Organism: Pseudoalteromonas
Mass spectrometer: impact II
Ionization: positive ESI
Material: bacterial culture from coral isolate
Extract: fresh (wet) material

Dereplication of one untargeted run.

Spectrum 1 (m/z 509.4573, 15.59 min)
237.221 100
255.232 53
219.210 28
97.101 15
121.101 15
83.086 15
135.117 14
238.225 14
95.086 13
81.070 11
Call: Ion formula C32H61O4+; adduct and structure open. Confidence 1.00.
Annotated peaks: 255.232 C16H31O2+ | 237.221 C16H29O+ | 219.210 C16H27+ | 135.117 C10H15+ | 121.101 C9H13+ | 97.101 C7H13+ | 95.086 C7H11+ | 83.086 C6H11+ | 81.070 C6H9+

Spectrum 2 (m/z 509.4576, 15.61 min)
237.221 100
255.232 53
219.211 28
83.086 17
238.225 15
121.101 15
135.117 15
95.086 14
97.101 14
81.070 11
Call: Ion formula C32H61O4+; adduct and structure open. Confidence 1.00.
Annotated peaks: 255.232 C16H31O2+ | 237.221 C16H29O+ | 219.211 C16H27+ | 135.117 C10H15+ | 121.101 C9H13+ | 97.101 C7H13+ | 95.086 C7H11+ | 83.086 C6H11+ | 81.070 C6H9+

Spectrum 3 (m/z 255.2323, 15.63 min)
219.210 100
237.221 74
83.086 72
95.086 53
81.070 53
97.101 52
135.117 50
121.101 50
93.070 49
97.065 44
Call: Ion formula C16H31O2+; adduct and structure open. Confidence 1.00.
Annotated peaks: 237.221 C16H29O+ | 219.210 C16H27+ | 135.117 C10H15+ | 121.101 C9H13+ | 97.101 C7H13+ | 97.065 C6H9O+ | 95.086 C7H11+ | 93.070 C7H9+ | 83.086 C6H11+ | 81.070 C6H9+

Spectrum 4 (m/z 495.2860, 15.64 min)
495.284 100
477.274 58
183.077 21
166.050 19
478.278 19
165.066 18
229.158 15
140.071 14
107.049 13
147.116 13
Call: Likely formula C29H38N2O5 ([M+H]+, ion C29H39N2O5+). Confidence 0.91.
Annotated peaks: 495.284 precursor | 477.274 C29H37N2O4+ | 229.158 C16H21O+ | 183.077 C8H11N2O3+ | 166.050 C8H8NO3+ | 165.066 C8H9N2O2+ | 147.116 C11H15+ | 140.071 C7H10NO2+ | 107.049 C7H7O+
Ranked candidates for C29H38N2O5 [M+H]+: Ikarugamycin epoxide, CCC1C(C)CC2C3CC4C=CC(O)=C5C(=O)NC(CCCNC(=O)C=CCC4C3C3OC3C12)C5=O (0.13) | Xanthobaccin C, CCC1CC2CC3C4CC=CC(=O)NCCCC5NC(=O)C(=C5O)C(=O)C=CC4CC(=O)C3C2C1C (0.13) | something else (0.74)

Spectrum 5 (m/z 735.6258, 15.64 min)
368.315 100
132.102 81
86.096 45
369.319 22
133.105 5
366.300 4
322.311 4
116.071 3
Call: Ion formula C44H83N2O6+; adduct and structure open. Class: Carboxylic acids and derivatives. Confidence 0.90.
Annotated peaks: 368.315 C22H42NO3+ | 132.102 C6H14NO2+ | 86.096 C5H12N+

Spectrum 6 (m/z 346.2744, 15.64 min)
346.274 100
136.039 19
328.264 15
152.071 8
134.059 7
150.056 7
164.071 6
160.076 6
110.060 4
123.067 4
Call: Likely formula C22H35NO2 ([M+H]+, ion C22H36NO2+). Confidence 0.76.
Annotated peaks: 346.274 precursor | 328.264 C22H34NO+ | 164.071 C9H10NO2+ | 160.076 C10H10NO+ | 152.071 C8H10NO2+ | 150.056 C8H8NO2+ | 136.039 C7H6NO2+ | 134.059 C8H8NO+ | 123.067 C7H9NO+• | 110.060 C6H8NO+

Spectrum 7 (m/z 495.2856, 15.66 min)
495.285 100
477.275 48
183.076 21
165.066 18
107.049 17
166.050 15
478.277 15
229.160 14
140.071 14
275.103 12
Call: Likely formula C29H38N2O5 ([M+H]+, ion C29H39N2O5+). Confidence 0.92.
Annotated peaks: 495.285 precursor | 477.275 C29H37N2O4+ | 275.103 C14H15N2O4+ | 229.160 C16H21O+ | 183.076 C8H11N2O3+ | 166.050 C8H8NO3+ | 165.066 C8H9N2O2+ | 140.071 C7H10NO2+ | 107.049 C7H7O+
Ranked candidates for C29H38N2O5 [M+H]+: Ikarugamycin epoxide, CCC1C(C)CC2C3CC4C=CC(O)=C5C(=O)NC(CCCNC(=O)C=CCC4C3C3OC3C12)C5=O (0.13) | Xanthobaccin C, CCC1CC2CC3C4CC=CC(=O)NCCCC5NC(=O)C(=C5O)C(=O)C=CC4CC(=O)C3C2C1C (0.13) | something else (0.74)

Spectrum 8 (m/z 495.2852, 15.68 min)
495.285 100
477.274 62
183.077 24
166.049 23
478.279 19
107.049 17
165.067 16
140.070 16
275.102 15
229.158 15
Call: Likely formula C29H38N2O5 ([M+H]+, ion C29H39N2O5+). Confidence 0.96.
Annotated peaks: 495.285 precursor | 477.274 C29H37N2O4+ | 275.102 C14H15N2O4+ | 229.158 C16H21O+ | 183.077 C8H11N2O3+ | 166.049 C8H8NO3+ | 165.067 C8H9N2O2+ | 140.070 C7H10NO2+ | 107.049 C7H7O+
Ranked candidates for C29H38N2O5 [M+H]+: Ikarugamycin epoxide, CCC1C(C)CC2C3CC4C=CC(O)=C5C(=O)NC(CCCNC(=O)C=CCC4C3C3OC3C12)C5=O (0.11) | Xanthobaccin C, CCC1CC2CC3C4CC=CC(=O)NCCCC5NC(=O)C(=C5O)C(=O)C=CC4CC(=O)C3C2C1C (0.06) | something else (0.83)

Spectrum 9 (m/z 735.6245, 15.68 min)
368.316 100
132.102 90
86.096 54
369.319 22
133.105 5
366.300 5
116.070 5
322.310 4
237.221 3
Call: Ion formula C44H83N2O6+; adduct and structure open. Confidence 0.90.
Annotated peaks: 368.316 C22H42NO3+ | 366.300 C22H40NO3+ | 322.310 C21H40NO+ | 132.102 C6H14NO2+ | 116.070 C5H10NO2+ | 86.096 C5H12N+

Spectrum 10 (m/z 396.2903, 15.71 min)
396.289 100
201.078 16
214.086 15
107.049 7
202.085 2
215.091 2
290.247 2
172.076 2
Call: Tentative composition C26H38NO2+. Confidence 0.51.
Annotated peaks: 396.289 precursor | 290.247 C19H32NO+ | 214.086 C13H12NO2+ | 201.078 C12H11NO2+• | 172.076 C11H10NO+ | 107.049 C7H7O+

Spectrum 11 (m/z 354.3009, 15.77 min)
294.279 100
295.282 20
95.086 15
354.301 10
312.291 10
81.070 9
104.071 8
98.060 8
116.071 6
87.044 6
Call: Ion formula C21H40NO3+; adduct and structure open. Confidence 1.00.
Annotated peaks: 354.301 precursor | 312.291 C19H38NO2+ | 294.279 C19H36NO+ | 116.071 C5H10NO2+ | 104.071 C4H10NO2+ | 98.060 C5H8NO+ | 95.086 C7H11+ | 87.044 C4H7O2+ | 81.070 C6H9+

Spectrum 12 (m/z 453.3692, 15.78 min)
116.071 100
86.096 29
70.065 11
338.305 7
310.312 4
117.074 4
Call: Likely formula C26H48N2O4 ([M+H]+, ion C26H49N2O4+). Class: Carboxylic acids and derivatives. Confidence 0.99.
Annotated peaks: 338.305 C21H40NO2+ | 310.312 C20H40NO+ | 116.071 C5H10NO2+ | 86.096 C5H12N+ | 70.065 C4H8N+

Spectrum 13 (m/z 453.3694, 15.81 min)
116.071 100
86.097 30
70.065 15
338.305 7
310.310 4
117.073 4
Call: Likely formula C26H48N2O4 ([M+H]+, ion C26H49N2O4+). Class: Carboxylic acids and derivatives. Confidence 0.99.
Annotated peaks: 338.305 C21H40NO2+ | 310.310 C20H40NO+ | 116.071 C5H10NO2+ | 86.097 C5H12N+ | 70.065 C4H8N+

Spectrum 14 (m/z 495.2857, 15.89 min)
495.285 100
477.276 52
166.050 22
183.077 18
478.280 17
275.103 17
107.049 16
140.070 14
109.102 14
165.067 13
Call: Likely formula C29H38N2O5 ([M+H]+, ion C29H39N2O5+). Confidence 0.91.
Annotated peaks: 495.285 precursor | 477.276 C29H37N2O4+ | 275.103 C14H15N2O4+ | 166.050 C8H8NO3+ | 165.067 C8H9N2O2+ | 140.070 C7H10NO2+ | 109.102 C8H13+ | 107.049 C7H7O+
Ranked candidates for C29H38N2O5 [M+H]+: Ikarugamycin epoxide, CCC1C(C)CC2C3CC4C=CC(O)=C5C(=O)NC(CCCNC(=O)C=CCC4C3C3OC3C12)C5=O (0.13) | Xanthobaccin C, CCC1CC2CC3C4CC=CC(=O)NCCCC5NC(=O)C(=C5O)C(=O)C=CC4CC(=O)C3C2C1C (0.13) | something else (0.74)

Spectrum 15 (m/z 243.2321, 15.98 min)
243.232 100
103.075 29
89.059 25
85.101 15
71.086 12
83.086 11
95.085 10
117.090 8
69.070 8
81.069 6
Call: Ion formula C15H31O2+; adduct and structure open. Confidence 1.00.
Annotated peaks: 243.232 precursor | 117.090 C6H13O2+ | 103.075 C5H11O2+ | 95.085 C7H11+ | 85.101 C6H13+ | 83.086 C6H11+ | 81.069 C6H9+ | 71.086 C5H11+ | 69.070 C5H9+

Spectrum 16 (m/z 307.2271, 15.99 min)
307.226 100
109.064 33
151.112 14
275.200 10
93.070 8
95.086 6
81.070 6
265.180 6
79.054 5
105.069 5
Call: Ion formula C19H31O3+; adduct and structure open. Confidence 1.00.
Annotated peaks: 307.226 precursor | 275.200 C18H27O2+ | 265.180 C16H25O3+ | 151.112 C10H15O+ | 109.064 C7H9O+ | 105.069 C8H9+ | 95.086 C7H11+ | 93.070 C7H9+ | 81.070 C6H9+ | 79.054 C6H7+

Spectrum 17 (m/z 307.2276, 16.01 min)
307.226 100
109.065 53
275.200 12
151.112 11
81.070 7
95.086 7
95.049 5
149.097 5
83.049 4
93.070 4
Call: Ion formula C19H31O3+; adduct and structure open. Confidence 1.00.
Annotated peaks: 307.226 precursor | 275.200 C18H27O2+ | 151.112 C10H15O+ | 149.097 C10H13O+ | 109.065 C7H9O+ | 95.086 C7H11+ | 95.049 C6H7O+ | 93.070 C7H9+ | 83.049 C5H7O+ | 81.070 C6H9+

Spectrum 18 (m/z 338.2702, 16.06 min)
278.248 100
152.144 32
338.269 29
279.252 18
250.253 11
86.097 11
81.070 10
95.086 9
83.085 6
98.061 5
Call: Ion formula C20H36NO3+; adduct and structure open. Confidence 0.99.
Annotated peaks: 338.269 precursor | 278.248 C18H32NO+ | 250.253 C17H32N+ | 152.144 C10H18N+ | 95.086 C7H11+ | 86.097 C5H12N+ | 83.085 C6H11+ | 81.070 C6H9+

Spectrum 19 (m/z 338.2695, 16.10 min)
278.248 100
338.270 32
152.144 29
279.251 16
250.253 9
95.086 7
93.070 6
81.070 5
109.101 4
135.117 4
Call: Ion formula C20H36NO3+; adduct and structure open. Confidence 0.99.
Annotated peaks: 338.270 precursor | 278.248 C18H32NO+ | 250.253 C17H32N+ | 152.144 C10H18N+ | 109.101 C8H13+ | 95.086 C7H11+ | 93.070 C7H9+ | 81.070 C6H9+

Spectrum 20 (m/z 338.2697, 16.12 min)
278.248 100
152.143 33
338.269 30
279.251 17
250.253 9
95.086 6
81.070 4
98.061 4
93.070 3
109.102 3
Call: Ion formula C20H36NO3+; adduct and structure open. Confidence 0.99.
Annotated peaks: 338.269 precursor | 278.248 C18H32NO+ | 250.253 C17H32N+ | 152.143 C10H18N+ | 95.086 C7H11+ | 81.070 C6H9+

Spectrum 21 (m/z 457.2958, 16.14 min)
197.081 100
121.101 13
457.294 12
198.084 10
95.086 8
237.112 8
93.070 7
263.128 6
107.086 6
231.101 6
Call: Tentative composition C28H41O5+. Another ion of the same compound would help confirm this. Confidence 0.74.
Annotated peaks: 457.294 precursor | 263.128 C15H19O4+ | 237.112 C13H17O4+ | 231.101 C14H15O3+ | 197.081 C10H13O4+ | 121.101 C9H13+ | 107.086 C8H11+ | 95.086 C7H11+ | 93.070 C7H9+

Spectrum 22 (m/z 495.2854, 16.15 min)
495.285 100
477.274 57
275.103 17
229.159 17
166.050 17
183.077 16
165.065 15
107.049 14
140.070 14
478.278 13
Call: Likely formula C29H38N2O5 ([M+H]+, ion C29H39N2O5+). Confidence 0.91.
Annotated peaks: 495.285 precursor | 477.274 C29H37N2O4+ | 275.103 C14H15N2O4+ | 229.159 C16H21O+ | 183.077 C8H11N2O3+ | 166.050 C8H8NO3+ | 165.065 C8H9N2O2+ | 140.070 C7H10NO2+ | 107.049 C7H7O+
Ranked candidates for C29H38N2O5 [M+H]+: Ikarugamycin epoxide, CCC1C(C)CC2C3CC4C=CC(O)=C5C(=O)NC(CCCNC(=O)C=CCC4C3C3OC3C12)C5=O (0.13) | Xanthobaccin C, CCC1CC2CC3C4CC=CC(=O)NCCCC5NC(=O)C(=C5O)C(=O)C=CC4CC(=O)C3C2C1C (0.13) | something else (0.74)

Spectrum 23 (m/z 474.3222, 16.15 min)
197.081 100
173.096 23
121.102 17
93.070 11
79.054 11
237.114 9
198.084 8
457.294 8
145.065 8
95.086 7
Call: Tentative composition C28H44NO5+. Confidence 0.78.
Annotated peaks: 457.294 C28H41O5+ | 197.081 C10H13O4+ | 173.096 C12H13O+ | 145.065 C10H9O+ | 121.102 C9H13+ | 95.086 C7H11+ | 93.070 C7H9+ | 79.054 C6H7+

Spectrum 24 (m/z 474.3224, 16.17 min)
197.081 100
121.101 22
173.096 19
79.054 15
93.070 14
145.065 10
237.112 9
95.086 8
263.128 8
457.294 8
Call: Tentative composition C28H44NO5+. Confidence 0.78.
Annotated peaks: 457.294 C28H41O5+ | 263.128 C15H19O4+ | 237.112 C13H17O4+ | 197.081 C10H13O4+ | 173.096 C12H13O+ | 145.065 C10H9O+ | 121.101 C9H13+ | 95.086 C7H11+ | 93.070 C7H9+ | 79.054 C6H7+

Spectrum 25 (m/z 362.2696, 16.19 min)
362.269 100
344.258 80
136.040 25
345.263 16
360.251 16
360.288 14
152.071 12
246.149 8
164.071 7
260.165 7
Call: Ion formula C22H36NO3+; adduct and structure open. Confidence 0.99.
Annotated peaks: 362.269 precursor | 344.258 C22H34NO2+ | 260.165 C16H22NO2+ | 246.149 C15H20NO2+ | 164.071 C9H10NO2+ | 152.071 C8H10NO2+ | 136.040 C7H6NO2+

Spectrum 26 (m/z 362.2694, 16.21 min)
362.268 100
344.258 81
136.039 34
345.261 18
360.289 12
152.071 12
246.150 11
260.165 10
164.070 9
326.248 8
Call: Ion formula C22H36NO3+; adduct and structure open. Confidence 0.99.
Annotated peaks: 362.268 precursor | 344.258 C22H34NO2+ | 326.248 C22H32NO+ | 260.165 C16H22NO2+ | 246.150 C15H20NO2+ | 164.070 C9H10NO2+ | 152.071 C8H10NO2+ | 136.039 C7H6NO2+

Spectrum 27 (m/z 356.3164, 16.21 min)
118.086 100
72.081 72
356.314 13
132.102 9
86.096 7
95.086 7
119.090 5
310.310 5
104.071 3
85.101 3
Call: Likely formula C21H41NO3 ([M+H]+, ion C21H42NO3+). Class: Carboxylic acids and derivatives. Confidence 0.97.
Annotated peaks: 356.314 precursor | 310.310 C20H40NO+ | 132.102 C6H14NO2+ | 118.086 C5H12NO2+ | 95.086 C7H11+ | 86.096 C5H12N+ | 72.081 C4H10N+
Ranked candidates for C21H41NO3 [M+H]+: N-Palmitoyl valine, CCCCCCCCCCCCCCCC(=O)NC(C(=O)O)C(C)C (0.30) | 2-(hexadecanoylamino)pentanoic acid, CCCCCCCCCCCCCCCC(=O)NC(CCC)C(=O)O (0.04) | something else (0.66)

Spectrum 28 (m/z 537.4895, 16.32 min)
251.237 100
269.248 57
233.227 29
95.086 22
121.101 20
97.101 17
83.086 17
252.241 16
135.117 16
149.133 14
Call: Ion formula C34H65O4+; adduct and structure open. Class: Fatty Acyls. Confidence 1.00.
Annotated peaks: 269.248 C17H33O2+ | 251.237 C17H31O+ | 233.227 C17H29+ | 149.133 C11H17+ | 135.117 C10H15+ | 121.101 C9H13+ | 97.101 C7H13+ | 95.086 C7H11+ | 83.086 C6H11+

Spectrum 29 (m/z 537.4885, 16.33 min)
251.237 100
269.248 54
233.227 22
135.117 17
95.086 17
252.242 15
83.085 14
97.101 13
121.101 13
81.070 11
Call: Ion formula C34H65O4+; adduct and structure open. Class: Fatty Acyls. Confidence 1.00.
Annotated peaks: 269.248 C17H33O2+ | 251.237 C17H31O+ | 233.227 C17H29+ | 135.117 C10H15+ | 121.101 C9H13+ | 97.101 C7H13+ | 95.086 C7H11+ | 83.085 C6H11+ | 81.070 C6H9+

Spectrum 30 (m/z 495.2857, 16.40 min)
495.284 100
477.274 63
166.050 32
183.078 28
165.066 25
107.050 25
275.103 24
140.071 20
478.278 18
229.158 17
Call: Likely formula C29H38N2O5 ([M+H]+, ion C29H39N2O5+). Confidence 0.92.
Annotated peaks: 495.284 precursor | 477.274 C29H37N2O4+ | 275.103 C14H15N2O4+ | 229.158 C16H21O+ | 166.050 C8H8NO3+ | 165.066 C8H9N2O2+ | 140.071 C7H10NO2+ | 107.050 C7H7O+
Ranked candidates for C29H38N2O5 [M+H]+: Ikarugamycin epoxide, CCC1C(C)CC2C3CC4C=CC(O)=C5C(=O)NC(CCCNC(=O)C=CCC4C3C3OC3C12)C5=O (0.13) | Xanthobaccin C, CCC1CC2CC3C4CC=CC(=O)NCCCC5NC(=O)C(=C5O)C(=O)C=CC4CC(=O)C3C2C1C (0.13) | something else (0.74)
